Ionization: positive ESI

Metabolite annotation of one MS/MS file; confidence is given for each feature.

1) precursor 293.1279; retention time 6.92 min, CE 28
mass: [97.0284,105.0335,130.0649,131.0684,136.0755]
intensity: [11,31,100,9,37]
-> Likely formula C18H16N2O2 ([M+H]+, ion C18H17N2O2+). Confidence 0.89.
Peak assignments: 97.0284 C5H5O2+ loss of C13H12N2 | 105.0335 C7H5O+ loss of C11H12N2O | 130.0649 C9H8N+ loss of C9H9NO2 | 136.0755 C8H10NO+ loss of C10H7NO

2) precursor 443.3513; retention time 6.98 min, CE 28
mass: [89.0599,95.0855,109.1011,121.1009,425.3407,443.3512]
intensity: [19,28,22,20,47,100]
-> The ion is C29H47O3+. Confidence 1.00.
Peak assignments: 95.0855 C7H11+ | 109.1011 C8H13+ | 121.1009 C9H13+ | 425.3407 C29H45O2+ loss of H2O | 443.3512 precursor

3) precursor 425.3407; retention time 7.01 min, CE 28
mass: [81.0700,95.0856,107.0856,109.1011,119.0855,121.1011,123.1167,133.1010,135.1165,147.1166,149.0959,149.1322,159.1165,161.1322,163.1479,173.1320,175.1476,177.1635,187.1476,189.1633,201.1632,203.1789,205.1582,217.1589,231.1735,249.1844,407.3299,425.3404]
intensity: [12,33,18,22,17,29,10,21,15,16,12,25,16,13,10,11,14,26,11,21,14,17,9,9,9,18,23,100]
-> Level 3: related to the [M+H]+ ion of a known compound, CC(=CCCC(C)C1CCC2(C)C3=CCC4C(C)(C)C(=O)CCC4(C)C3CCC12C)C(=O)O, with -CH2O (-30.0106 Da). That gives C29H44O2 ([M+H]+). Treat the relationship as a lead only. May be an in-source fragment of 2.
Peak assignments: 81.0700 C6H9+ | 95.0856 C7H11+ | 107.0856 C8H11+ | 109.1011 C8H13+ | 119.0855 C9H11+ | 121.1011 C9H13+ | 123.1167 C9H15+ | 133.1010 C10H13+ | 135.1165 C10H15+ | 147.1166 C11H15+ | 149.0959 C10H13O+ | 149.1322 C11H17+ | 159.1165 C12H15+ | 161.1322 C12H17+ | 163.1479 C12H19+ | 173.1320 C13H17+ | 175.1476 C13H19+ | 177.1635 C13H21+ | 187.1476 C14H19+ | 189.1633 C14H21+ | 201.1632 C15H21+ | 203.1789 C15H23+ | 205.1582 C14H21O+ | 217.1589 C15H21O+ | 249.1844 C16H25O2+ loss of C13H20 | 407.3299 C29H43O+ loss of H2O | 425.3404 precursor

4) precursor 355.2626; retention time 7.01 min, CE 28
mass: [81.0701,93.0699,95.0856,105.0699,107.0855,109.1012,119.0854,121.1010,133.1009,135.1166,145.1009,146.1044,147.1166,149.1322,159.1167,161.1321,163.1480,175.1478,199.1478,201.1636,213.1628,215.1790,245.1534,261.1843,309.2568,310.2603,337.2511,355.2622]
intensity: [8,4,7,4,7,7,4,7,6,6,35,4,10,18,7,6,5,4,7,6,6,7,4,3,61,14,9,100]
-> The ion is C24H35O2+. Confidence 1.00.
Peak assignments: 81.0701 C6H9+ | 93.0699 C7H9+ | 95.0856 C7H11+ | 105.0699 C8H9+ | 107.0855 C8H11+ | 109.1012 C8H13+ | 119.0854 C9H11+ | 121.1010 C9H13+ | 133.1009 C10H13+ | 135.1166 C10H15+ | 145.1009 C11H13+ | 147.1166 C11H15+ | 149.1322 C11H17+ | 159.1167 C12H15+ loss of C12H20O2 | 161.1321 C12H17+ loss of C12H18O2 | 163.1480 C12H19+ loss of C12H16O2 | 175.1478 C13H19+ loss of C11H16O2 | 199.1478 C15H19+ loss of C9H16O2 | 201.1636 C15H21+ loss of C9H14O2 | 213.1628 C16H21+ loss of C8H14O2 | 215.1790 C16H23+ loss of C8H12O2 | 245.1534 C16H21O2+ loss of C8H14 | 261.1843 C17H25O2+ loss of C7H10 | 309.2568 C23H33+ loss of CH2O2 | 355.2622 precursor

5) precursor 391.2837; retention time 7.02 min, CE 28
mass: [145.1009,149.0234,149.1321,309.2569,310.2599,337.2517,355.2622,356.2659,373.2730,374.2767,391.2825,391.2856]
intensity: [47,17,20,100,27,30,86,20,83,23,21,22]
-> Putatively 12-Ketolithocholic acid (C24H38O4, [M+H]+): CC(CCC(=O)O)C1CCC2C3CCC4CC(O)CCC4(C)C3CC(=O)C12C.
Peak assignments: 145.1009 C11H13+ | 149.1321 C11H17+ | 309.2569 C23H33+ loss of CH6O4 | 337.2517 C24H33O+ loss of 3 H2O | 355.2622 C24H35O2+ loss of 2 H2O | 373.2730 C24H37O3+ loss of H2O | 391.2825 precursor | 391.2856 precursor
